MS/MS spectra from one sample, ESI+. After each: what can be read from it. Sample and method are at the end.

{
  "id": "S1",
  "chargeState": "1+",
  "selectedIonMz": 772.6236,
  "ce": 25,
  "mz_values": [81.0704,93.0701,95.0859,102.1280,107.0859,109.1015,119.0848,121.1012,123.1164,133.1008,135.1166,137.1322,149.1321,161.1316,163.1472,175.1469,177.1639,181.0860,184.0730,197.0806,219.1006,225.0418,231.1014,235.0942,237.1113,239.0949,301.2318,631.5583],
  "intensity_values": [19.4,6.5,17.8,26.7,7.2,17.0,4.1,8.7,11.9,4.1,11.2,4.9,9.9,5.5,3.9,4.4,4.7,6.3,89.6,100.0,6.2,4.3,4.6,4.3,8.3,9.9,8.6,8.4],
  "ann": ["C6H9+","C7H9+","C7H11+","C6H16N+","C8H11+","C8H13+","C9H11+","C9H13+","C9H15+","C10H13+","C10H15+","C10H17+","C11H17+","","","","C13H21+","C10H13O3+","C5H15NO4P+","C10H13O4+","","","C14H15O3+","","","","",""]
}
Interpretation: Level 3: PC O-36:2 | C44H86NO7P | [M+H]+. Retention 788 s.

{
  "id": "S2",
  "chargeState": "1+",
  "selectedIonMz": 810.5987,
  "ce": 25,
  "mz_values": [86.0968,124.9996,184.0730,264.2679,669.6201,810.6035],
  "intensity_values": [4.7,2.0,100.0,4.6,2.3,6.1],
  "ann": ["C5H12N+","","C5H15NO4P+","C18H34N+","","C46H85NO8P+ precursor"]
}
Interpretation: Level 3: PC 38:4 | C46H84NO8P | [M+H]+. Retention 788 s.

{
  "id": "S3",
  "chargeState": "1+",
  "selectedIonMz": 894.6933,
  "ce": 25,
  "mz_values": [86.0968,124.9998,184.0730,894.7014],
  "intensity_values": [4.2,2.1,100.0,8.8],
  "ann": ["C5H12N+","","C5H15NO4P+","C52H97NO8P+ precursor"]
}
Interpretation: Ion C52H97NO8P+, likely [M+H]+ of C52H96NO8P; structure open. Class: Glycerophospholipids. Retention 788 s.

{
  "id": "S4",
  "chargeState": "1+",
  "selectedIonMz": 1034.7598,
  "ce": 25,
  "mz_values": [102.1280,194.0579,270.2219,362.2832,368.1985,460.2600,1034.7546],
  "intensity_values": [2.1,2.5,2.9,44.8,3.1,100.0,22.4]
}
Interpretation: No annotation. Retention 788 s.

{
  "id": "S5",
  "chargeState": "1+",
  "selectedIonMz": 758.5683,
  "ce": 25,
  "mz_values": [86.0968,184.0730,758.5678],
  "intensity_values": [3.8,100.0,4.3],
  "ann": ["","C5H15NO4P+","C42H81NO8P+ precursor"]
}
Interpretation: [M+H]+ of PC 34:2, C42H80NO8P. Retention 789 s.

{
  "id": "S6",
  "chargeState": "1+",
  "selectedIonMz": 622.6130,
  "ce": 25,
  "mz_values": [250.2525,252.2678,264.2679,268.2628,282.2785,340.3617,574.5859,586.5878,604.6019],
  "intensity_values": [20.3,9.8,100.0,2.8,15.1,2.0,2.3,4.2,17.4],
  "ann": ["C17H32N+","","C18H34N+","","C18H36NO+","","","","C40H78NO2+ (loss of H2O)"]
}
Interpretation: [M+H]+ of Cer 18:1;O2/22:0, C40H79NO3 (rule-based lipid annotation). Retention 789 s.

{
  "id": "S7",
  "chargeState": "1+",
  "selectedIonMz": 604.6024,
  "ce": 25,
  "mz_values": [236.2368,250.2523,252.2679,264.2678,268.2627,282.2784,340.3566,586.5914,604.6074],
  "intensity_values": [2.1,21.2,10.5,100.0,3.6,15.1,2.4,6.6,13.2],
  "ann": ["","C17H32N+","C17H34N+","C18H34N+","","C18H36NO+","","C40H76NO+ (loss of H2O)","C40H78NO2+ precursor"]
}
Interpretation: The ion is C40H78NO2+. Class: Sphingolipids. Retention 789 s.

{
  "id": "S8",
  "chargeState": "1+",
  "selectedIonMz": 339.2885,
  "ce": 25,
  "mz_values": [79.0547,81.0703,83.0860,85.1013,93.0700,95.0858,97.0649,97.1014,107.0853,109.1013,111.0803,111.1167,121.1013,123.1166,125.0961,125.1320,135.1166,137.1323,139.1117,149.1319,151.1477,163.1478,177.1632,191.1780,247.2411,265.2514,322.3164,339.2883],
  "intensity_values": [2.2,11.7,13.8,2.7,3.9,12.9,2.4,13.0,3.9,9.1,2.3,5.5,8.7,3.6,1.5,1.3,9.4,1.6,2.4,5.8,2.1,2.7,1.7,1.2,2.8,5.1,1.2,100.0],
  "ann": ["C6H7+","C6H9+","C6H11+","C6H13+","C7H9+","C7H11+","C6H9O+","C7H13+","C8H11+","C8H13+","C7H11O+","C8H15+","C9H13+","C9H15+","C8H13O+","C9H17+","C10H15+","C10H17+","C9H15O+","C11H17+","C11H19+","C12H19+","C13H21+","","","","","C21H39O3+ precursor"]
}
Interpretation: The ion is C21H39O3+. Class: Glycerolipids. May be an in-source fragment. Retention 789 s.

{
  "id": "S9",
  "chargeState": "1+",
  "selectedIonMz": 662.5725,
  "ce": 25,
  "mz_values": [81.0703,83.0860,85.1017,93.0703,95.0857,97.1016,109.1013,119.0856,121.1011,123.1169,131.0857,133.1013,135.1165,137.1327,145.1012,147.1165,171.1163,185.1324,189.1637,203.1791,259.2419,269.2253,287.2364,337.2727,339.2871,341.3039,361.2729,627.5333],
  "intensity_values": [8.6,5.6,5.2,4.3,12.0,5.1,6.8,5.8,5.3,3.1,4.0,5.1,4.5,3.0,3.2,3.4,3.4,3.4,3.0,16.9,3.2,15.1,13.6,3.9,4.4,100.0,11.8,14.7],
  "ann": ["C6H9+","C6H11+","C6H13+","C7H9+","C7H11+","C7H13+","C8H13+","C9H11+","C9H13+","","C10H11+","C10H13+","C10H15+","","","","","","","C15H23+","","","C20H31O+","","","","C23H37O3+","C41H71O4+ (loss of H2O + NH3)"]
}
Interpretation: diacylglycerol; DG 18:0_20:4; C41H72O5; [M+NH4]+. Retention 789 s.

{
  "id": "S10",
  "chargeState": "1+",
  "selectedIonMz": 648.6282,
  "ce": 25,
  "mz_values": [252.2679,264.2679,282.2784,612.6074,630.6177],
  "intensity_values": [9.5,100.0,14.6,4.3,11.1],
  "ann": ["C17H34N+","C18H34N+","C18H36NO+","C42H78NO+ (loss of 2 H2O)","C42H80NO2+ (loss of H2O)"]
}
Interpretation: Lipid: Cer 18:1;O2/24:1 (C42H81NO3, [M+H]+). Retention 791 s.

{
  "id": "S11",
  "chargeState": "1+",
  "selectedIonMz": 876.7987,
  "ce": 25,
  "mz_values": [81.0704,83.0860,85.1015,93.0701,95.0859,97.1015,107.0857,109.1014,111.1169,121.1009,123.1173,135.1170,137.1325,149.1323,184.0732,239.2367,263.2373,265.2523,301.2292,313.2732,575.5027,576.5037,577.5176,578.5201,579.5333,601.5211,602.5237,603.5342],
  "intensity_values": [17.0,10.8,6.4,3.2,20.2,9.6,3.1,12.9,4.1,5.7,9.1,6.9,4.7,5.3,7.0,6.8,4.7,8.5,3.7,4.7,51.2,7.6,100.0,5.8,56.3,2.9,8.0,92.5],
  "ann": ["C6H9+","C6H11+","C6H13+","","C7H11+","C7H13+","","C8H13+","C8H15+","C9H13+","C9H15+","C10H15+","C10H17+","C11H17+","","C16H31O+","C18H31O+","C18H33O+","","C19H37O3+","C37H67O4+","","C37H69O4+","","C37H71O4+","","","C39H71O4+"]
}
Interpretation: [M+NH4]+ of TG 52:2, C55H102O6 (rule-based lipid annotation). Retention 792 s.

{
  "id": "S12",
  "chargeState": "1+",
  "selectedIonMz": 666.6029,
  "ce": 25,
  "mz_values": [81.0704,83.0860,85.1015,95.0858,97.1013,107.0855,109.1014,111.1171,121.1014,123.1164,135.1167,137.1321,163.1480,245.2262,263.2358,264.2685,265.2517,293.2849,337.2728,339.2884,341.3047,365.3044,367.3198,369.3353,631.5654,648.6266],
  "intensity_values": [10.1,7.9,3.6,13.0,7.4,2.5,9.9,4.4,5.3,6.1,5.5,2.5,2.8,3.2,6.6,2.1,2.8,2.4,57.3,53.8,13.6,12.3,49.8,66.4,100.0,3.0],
  "ann": ["C6H9+","C6H11+","","C7H11+","C7H13+","","C8H13+","C8H15+","C9H13+","C9H15+","C10H15+","","","","","","","","C21H37O3+","C21H39O3+","C21H41O3+","C23H41O3+","C23H43O3+","C23H45O3+","C41H75O4+ (loss of H2O + NH3)",""]
}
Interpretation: Level 3: DG 38:2 | C41H76O5 | [M+NH4]+. Retention 793 s.

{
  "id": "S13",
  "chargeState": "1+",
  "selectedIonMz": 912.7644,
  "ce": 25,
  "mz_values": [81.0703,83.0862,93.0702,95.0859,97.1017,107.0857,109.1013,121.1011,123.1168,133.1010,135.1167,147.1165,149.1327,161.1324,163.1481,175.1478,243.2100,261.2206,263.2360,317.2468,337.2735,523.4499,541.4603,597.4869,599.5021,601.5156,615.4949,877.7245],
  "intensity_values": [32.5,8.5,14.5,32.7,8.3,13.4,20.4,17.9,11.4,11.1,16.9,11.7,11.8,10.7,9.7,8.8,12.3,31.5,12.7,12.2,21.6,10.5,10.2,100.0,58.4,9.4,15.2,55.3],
  "ann": ["C6H9+","C6H11+","C7H9+","C7H11+","C7H13+","C8H11+","C8H13+","C9H13+","C9H15+","C10H13+","C10H15+","C11H15+","C11H17+","C12H17+","C12H19+","C13H19+","","C18H29O+","","C21H33O2+","C21H37O3+","C36H59O2+","C36H61O3+","C39H65O4+","C39H67O4+","","",""]
}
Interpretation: The ion is C57H102NO7+. Class: Glycerolipids. Retention 793 s.

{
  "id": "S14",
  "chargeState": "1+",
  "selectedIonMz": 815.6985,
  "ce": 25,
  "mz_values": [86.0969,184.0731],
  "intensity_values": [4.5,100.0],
  "ann": ["C5H12N+","C5H15NO4P+"]
}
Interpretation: [M+H]+ of SM 42:1;O2, C47H95N2O6P. Retention 794 s.

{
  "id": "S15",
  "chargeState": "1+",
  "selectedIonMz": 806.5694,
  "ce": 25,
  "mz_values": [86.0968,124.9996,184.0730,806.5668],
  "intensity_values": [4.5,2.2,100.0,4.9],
  "ann": ["C5H12N+","","C5H15NO4P+","C46H81NO8P+ precursor"]
}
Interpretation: [M+H]+ of PC 38:6, C46H80NO8P. Retention 794 s.

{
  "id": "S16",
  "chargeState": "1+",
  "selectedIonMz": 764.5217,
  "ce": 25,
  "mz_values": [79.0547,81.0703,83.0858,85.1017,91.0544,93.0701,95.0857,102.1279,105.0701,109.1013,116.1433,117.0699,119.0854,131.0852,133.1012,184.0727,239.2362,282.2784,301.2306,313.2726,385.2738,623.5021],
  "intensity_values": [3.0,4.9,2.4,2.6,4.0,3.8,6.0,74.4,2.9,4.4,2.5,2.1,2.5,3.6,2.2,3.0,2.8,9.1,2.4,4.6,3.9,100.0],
  "ann": ["","C6H9+","","","","","C7H11+","C6H16N+","","C8H13+","","","","","","","","C18H36NO+","","","",""]
}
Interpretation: Level 3: PE 38:6 | C43H74NO8P | [M+H]+. Retention 795 s.

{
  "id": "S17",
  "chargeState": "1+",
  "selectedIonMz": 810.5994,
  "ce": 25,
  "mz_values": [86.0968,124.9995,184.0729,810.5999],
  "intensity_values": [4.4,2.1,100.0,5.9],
  "ann": ["C5H12N+","","C5H15NO4P+","C46H85NO8P+ precursor"]
}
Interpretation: Level 3: PC 38:4 | C46H84NO8P | [M+H]+. Only the total of carbons and double bonds is known. Retention 795 s.

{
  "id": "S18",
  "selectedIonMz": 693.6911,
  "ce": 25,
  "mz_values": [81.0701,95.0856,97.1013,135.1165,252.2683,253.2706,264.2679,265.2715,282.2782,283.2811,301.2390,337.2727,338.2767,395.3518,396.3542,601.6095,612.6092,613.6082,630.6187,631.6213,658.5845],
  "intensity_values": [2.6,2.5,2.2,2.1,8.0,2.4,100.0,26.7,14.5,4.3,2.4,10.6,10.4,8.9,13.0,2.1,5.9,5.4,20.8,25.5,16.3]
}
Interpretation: No annotation. Retention 795 s.

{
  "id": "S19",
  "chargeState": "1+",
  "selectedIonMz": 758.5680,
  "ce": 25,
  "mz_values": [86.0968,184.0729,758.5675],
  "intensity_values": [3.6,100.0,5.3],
  "ann": ["","C5H15NO4P+","C42H81NO8P+ precursor"]
}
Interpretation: PC 34:2, C42H80NO8P, [M+H]+; phosphatidylcholine by its class-specific fragments. Retention 796 s.

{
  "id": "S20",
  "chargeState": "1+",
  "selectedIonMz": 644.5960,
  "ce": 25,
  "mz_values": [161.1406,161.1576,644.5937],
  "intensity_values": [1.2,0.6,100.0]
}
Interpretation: [M+Na]+ of Cer 40:1;O2, C40H79NO3. Another ion of the same compound would help confirm this. Retention 796 s.

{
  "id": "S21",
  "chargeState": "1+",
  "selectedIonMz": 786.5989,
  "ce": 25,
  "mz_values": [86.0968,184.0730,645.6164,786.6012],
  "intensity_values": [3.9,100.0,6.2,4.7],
  "ann": ["","C5H15NO4P+","C43H81O3+","C44H85NO8P+ precursor"]
}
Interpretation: Fragments are those of a phosphatidylcholine. Mass fits PC 36:2, C44H84NO8P, as [M+H]+. Retention 797 s.

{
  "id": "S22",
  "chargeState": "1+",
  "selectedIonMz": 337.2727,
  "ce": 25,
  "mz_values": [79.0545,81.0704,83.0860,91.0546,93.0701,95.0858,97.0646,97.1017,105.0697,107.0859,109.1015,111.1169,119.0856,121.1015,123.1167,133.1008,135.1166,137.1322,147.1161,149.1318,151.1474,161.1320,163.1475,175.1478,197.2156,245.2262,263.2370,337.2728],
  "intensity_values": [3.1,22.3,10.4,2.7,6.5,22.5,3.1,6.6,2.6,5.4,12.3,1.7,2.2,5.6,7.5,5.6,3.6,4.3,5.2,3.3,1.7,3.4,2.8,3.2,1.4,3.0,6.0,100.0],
  "ann": ["C6H7+","C6H9+","C6H11+","C7H7+","C7H9+","C7H11+","C6H9O+","C7H13+","C8H9+","C8H11+","C8H13+","C8H15+","C9H11+","C9H13+","C9H15+","C10H13+","C10H15+","C10H17+","","C11H17+","C11H19+","C12H17+","C12H19+","C13H19+","","C18H29+ (loss of C3H8O3)","C18H31O+ (loss of C3H6O2)","C21H37O3+ precursor"]
}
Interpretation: The ion is C21H37O3+. May be an in-source fragment. Retention 797 s.

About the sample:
Organism or sample type: Mus musculus
MS platform: Thermo Q Exactive Plus Orbitrap
Study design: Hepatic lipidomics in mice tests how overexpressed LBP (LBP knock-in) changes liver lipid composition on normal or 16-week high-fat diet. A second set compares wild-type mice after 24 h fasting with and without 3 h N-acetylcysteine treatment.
Material: liver
Method: positive mode, reversed phase C18
Genotype: wild type
Treatment: 24 h fasting, no NAC
Sample: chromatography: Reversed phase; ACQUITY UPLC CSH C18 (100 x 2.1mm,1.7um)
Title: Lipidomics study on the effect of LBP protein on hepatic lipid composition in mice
